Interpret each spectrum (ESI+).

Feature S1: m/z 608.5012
- 193.1197 0.236 "C10H18NaO2+"
- 237.1129 0.082
- 306.2766 0.042 "C18H37NNaO+"
- 322.3137 0.041
- 605.4519 0.079
- 605.5376 0.088
- 606.4592 0.062
- 606.5476 0.066
- 608.5026 1.000 "C38H67NNaO3+ (precursor)"
What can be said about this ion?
[M+Na]+ of Cer 38:5;O2, C38H67NO3. Another ion of the same compound would help confirm this. Confidence 0.93. RT 682 s.

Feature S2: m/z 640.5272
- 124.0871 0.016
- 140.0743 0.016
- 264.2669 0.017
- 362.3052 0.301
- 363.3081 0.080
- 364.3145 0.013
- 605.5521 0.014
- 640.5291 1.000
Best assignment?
Unknown. RT 663 s.

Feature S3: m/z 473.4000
- 147.0812 0.068 "C10H11O+"
- 149.0957 0.089 "C10H13O+"
- 153.0903 0.060 "C9H13O2+"
- 164.0827 0.064
- 165.0911 1.000 "C10H13O2+"
- 166.0960 0.148
- 207.1019 0.913 "C12H15O3+"
- 208.1044 0.108
- 430.3806 0.089
- 431.3857 0.058
Best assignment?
Level 2: alpha-TOCHOPHERYL ACETATE | C31H52O3 | [M+H]+ | CC(=O)Oc1c(C)c(C)c2c(c1C)CCC(C)(CCCC(C)CCCC(C)CCCC(C)C)O2 Branching and double-bond position are not determined by this spectrum. Compound class: Prenol lipids. RT 686 s.

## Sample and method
Source given for the study: food metagenome
MS platform: maXis
Study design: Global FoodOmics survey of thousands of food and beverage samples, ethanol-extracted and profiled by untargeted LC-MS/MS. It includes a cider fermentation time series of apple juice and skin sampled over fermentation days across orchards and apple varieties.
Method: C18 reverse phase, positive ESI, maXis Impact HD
Material: food
Extract: ethanol-water
Title: GFOP - Food - Plate1-26;28
